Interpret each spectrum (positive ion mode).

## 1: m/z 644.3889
strong (>30%): 81.0707 [C6H9+] 86.0972 [C5H12N+] 146.9822 [C2H5NaO4P+] 461.3250 [C26H46NaO5+] 585.3178 [C28H51NaO9P+] 644.3924 [precursor]
medium (5-30%): 55.0552 [C4H7+] 57.0708 [C4H9+] 67.0552 [C5H7+] 69.0708 [C5H9+] 71.0737 71.0863 [C5H11+] 79.0550 [C6H7+] 81.0344 [C5H5O+] 83.0863 [C6H11+] 85.1019 [C6H13+] 89.0604 95.0863 [C7H11+] 109.1018 [C8H13+] 125.0005 133.0865 177.1138 184.0742 459.2793 503.3773
weak (<5%): 56.0505 [C3H6N+] 65.0361 177.0893 [C9H14NaO2+]
-> Composition C31H60NNaO9P+; not identified further. RT 184 s.

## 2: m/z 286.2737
strong (>30%): 62.0609 [C2H8NO+] 286.2746 [precursor]
medium (5-30%): 57.0708 [C4H9+] 71.0863 [C5H11+] 85.1019 [C6H13+] 95.0862 [C7H11+] 244.2640 268.2638 269.2480 [C17H33O2+]
weak (<5%): 72.0452
-> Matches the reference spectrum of Pentadecanoyl Ethanolamide. Formula C17H35NO2, ion [M+H]+, structure CCCCCCCCCCCCCCC(=O)NCCO. The spectrum does not place double bonds or branches. Class: Organonitrogen compounds. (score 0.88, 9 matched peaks). RT 185 s.

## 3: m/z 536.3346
strong (>30%): 395.3162 [C24H43O4+]
medium (5-30%): 55.0552 [C4H7+] 57.0709 [C4H9+] 67.0551 [C5H7+] 69.0707 [C5H9+] 81.0706 [C6H9+] 83.0863 [C6H11+] 95.0862 [C7H11+] 97.1019 [C7H13+]
weak (<5%): 93.0705 [C7H9+] 109.1018 [C8H13+]
-> Composition C26H51NO8P+; not identified further. Likely class: Glycerophospholipids. RT 187 s.

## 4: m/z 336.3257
strong (>30%): 55.0552 [C4H7+] 57.0708 [C4H9+] 67.0551 [C5H7+] 69.0707 [C5H9+] 81.0707 [C6H9+] 83.0863 [C6H11+] 95.0862 [C7H11+] 97.1019 [C7H13+] 109.1018 [C8H13+] 301.2895 [C22H37+] 319.3007 [C22H39O+] 336.3269 [precursor]
medium (5-30%): 71.0864 [C5H11+] 79.0551 [C6H7+] 85.1020 [C6H13+] 89.0604 91.0550 [C7H7+] 93.0705 [C7H9+] 97.0654 [C6H9O+] 100.0763 [C5H10NO+] 105.0705 [C8H9+] 107.0861 [C8H11+] 111.0811 [C7H11O+] 111.1174 [C8H15+] 114.0920 [C6H12NO+] 119.0862 [C9H11+] 121.1018 [C9H13+] 123.1173 [C9H15+] 133.1017 [C10H13+] 135.1173 [C10H15+] 137.1331 [C10H17+] 147.1175 [C11H15+] 149.1330 [C11H17+] 151.0970 161.1329 [C12H17+] 175.1487 [C13H19+]
-> Composition C22H42NO+; not identified further. RT 188 s.

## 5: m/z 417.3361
strong (>30%): 69.0707 [C5H9+] 81.0707 [C6H9+] 93.0706 [C7H9+] 95.0862 [C7H11+] 105.0705 [C8H9+] 107.0861 [C8H11+] 109.1018 [C8H13+] 119.0861 [C9H11+] 121.1017 [C9H13+] 131.0860 [C10H11+] 133.1017 [C10H13+] 137.0602 [C8H9O2+] 145.1017 [C11H13+] 147.1173 [C11H15+] 315.3051 399.3267 [C27H43O2+] 417.3355 [precursor]
medium (5-30%): 55.0551 [C4H7+] 57.0708 [C4H9+] 67.0551 [C5H7+] 71.0863 [C5H11+] 79.0550 83.0863 [C6H11+] 91.0549 [C7H7+] 97.1019 [C7H13+] 123.1174 [C9H15+] 135.1174 [C10H15+] 149.1329 [C11H17+] 155.0710 159.1172 [C12H15+] 161.1330 [C12H17+] 173.1331 [C13H17+] 191.1073 [C12H15O2+] 233.2265 313.2889 357.3162
-> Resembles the [M+H-H2O]+ spectrum of 7alpha-Hydroxycholesterol (CC(C)CCCC(C)C1CCC2C3C(O)C=C4CC(O)CCC4(C)C3CCC12C, m/z 385.3465); the precursor differs by +O2. (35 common, 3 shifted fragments) Ion formula C27H45O3+. Likely change: two more oxygens. The link is tentative. RT 197 s.

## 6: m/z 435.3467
strong (>30%): 57.0708 [C4H9+] 69.0707 [C5H9+] 81.0706 [C6H9+] 89.0604 93.0705 [C7H9+] 95.0862 [C7H11+] 105.0706 [C8H9+] 107.0862 [C8H11+] 109.1019 [C8H13+] 119.0861 [C9H11+] 121.1018 [C9H13+] 133.0862 145.1015 [C11H13+] 147.1170 [C11H15+] 159.1173 [C12H15+] 239.1491 315.3059 399.3273 [C27H43O2+] 417.3371 [C27H45O3+]
medium (5-30%): 55.0551 [C4H7+] 67.0552 [C5H7+] 71.0863 [C5H11+] 83.0862 [C6H11+] 91.0551 97.1017 [C7H13+] 113.0003 123.1174 [C9H15+] 131.0860 [C10H11+] 133.1016 [C10H13+] 135.1173 [C10H15+] 161.1327 [C12H17+] 169.0264 173.1331 [C13H17+] 184.0741 191.1074 [C12H15O2+] 313.2897
-> Level 3: related to the [M+H-H2O]+ ion of cholestan-6-oxo-3,5-diol (LMST01010126), CC(C)CCCC(C)C1CCC2C3CC(=O)C4(O)CC(O)CCC4(C)C3CCC12C, with +H2O2 (+34.0055 Da). 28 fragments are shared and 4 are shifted. Ion formula C27H47O4+. The link is tentative. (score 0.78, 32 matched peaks). RT 197 s.

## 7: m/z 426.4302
strong (>30%): 226.2535 [C15H32N+] 227.2010 [C14H27O2+] 426.4314 [precursor]
medium (5-30%): 57.0708 [C4H9+] 71.0863 [C5H11+] 199.1696 [C12H23O2+] 244.2638 254.2841
weak (<5%): 55.0551 [C4H7+] 58.0661 [C3H8N+] 62.0609 [C2H8NO+] 67.0551 [C5H7+] 69.0707 [C5H9+] 81.0706 [C6H9+] 83.0863 [C6H11+] 85.0291 [C4H5O2+] 85.1018 [C6H13+] 95.0862 [C7H11+] 109.1018 [C8H13+] 184.0732 272.2952 [C17H38NO+]
-> Composition C27H56NO2+; not identified further. Likely class: Fatty Acyls. RT 198 s.

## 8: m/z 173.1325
strong (>30%): 131.0860 [C10H11+] 173.1329 [precursor]
medium (5-30%): 79.0550 [C6H7+] 91.0549 [C7H7+] 93.0705 [C7H9+] 105.0705 [C8H9+] 117.0704 [C9H9+] 119.0860 [C9H11+] 145.1016 [C11H13+]
weak (<5%): 67.0551 [C5H7+] 81.0706 [C6H9+]
-> Composition C13H17+; not identified further. Possibly an in-source product of scan 6. RT 200 s.

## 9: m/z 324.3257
strong (>30%): 55.0551 [C4H7+] 57.0708 [C4H9+] 69.0707 [C5H9+] 83.0863 [C6H11+] 97.1018 [C7H13+] 324.3266 [precursor]
medium (5-30%): 67.0551 [C5H7+] 71.0863 [C5H11+] 79.0551 [C6H7+] 81.0706 [C6H9+] 85.1018 [C6H13+] 86.0607 [C4H8NO+] 93.0706 [C7H9+] 95.0862 [C7H11+] 97.0655 [C6H9O+] 100.0763 [C5H10NO+] 107.0861 [C8H11+] 109.1018 [C8H13+] 111.0810 [C7H11O+] 111.1173 [C8H15+] 114.0919 [C6H12NO+] 121.1017 [C9H13+] 123.1175 [C9H15+] 125.0964 [C8H13O+] 128.1074 [C7H14NO+] 135.1172 [C10H15+] 149.1330 [C11H17+] 163.1484 [C12H19+] 289.2895 [C21H37+] 307.2998
weak (<5%): 72.0815 [C4H10N+] 125.1332 [C9H17+] 139.1123 [C9H15O+] 142.1231 [C8H16NO+] 156.1393 [C9H18NO+] 177.1639 [C13H21+]
-> Composition C21H42NO+; not identified further. Likely class: Fatty Acyls. RT 208 s.

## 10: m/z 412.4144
strong (>30%): 272.2955 [C17H38NO+] 412.4164 [precursor]
medium (5-30%): 57.0708 [C4H9+] 62.0609 [C2H8NO+] 71.0863 [C5H11+] 81.0708 [C6H9+] 85.1023 [C6H13+] 86.0973 [C5H12N+] 184.0740 185.1547 [C11H21O2+] 233.8610 244.2633 254.2850 [C17H36N+]
weak (<5%): 58.0659 [C3H8N+] 67.0550 [C5H7+] 87.0669 128.0978 211.0760 302.7438 377.2715
-> Ion formula probably C26H54NO2+. RT 225 s.

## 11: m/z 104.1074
strong (>30%): 104.1076 [precursor]
medium (5-30%): 58.0660 [C3H8N+ dimethyliminium] 60.0817 [C3H10N+ protonated trimethylamine]
weak (<5%): 86.0971 [C5H12N+] 87.0449
-> Best structure, with high confidence: Choline, C[N+](C)(C)CCO (C5H14NO, [M]+). Likely class: Organonitrogen compounds. RT 336 s.
Candidates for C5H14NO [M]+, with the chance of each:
0.97 Choline, C[N+](C)(C)CCO
0.03 none of these

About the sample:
Sample origin: Mus musculus
MS platform: Q Exactive Plus
Method: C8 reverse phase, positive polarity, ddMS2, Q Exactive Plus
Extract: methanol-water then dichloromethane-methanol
Material: lung tissue
Health: healthy
Latitude and longitude as deposited: 35.19 N, 97.44 W
Treatment: uninfected control
Title: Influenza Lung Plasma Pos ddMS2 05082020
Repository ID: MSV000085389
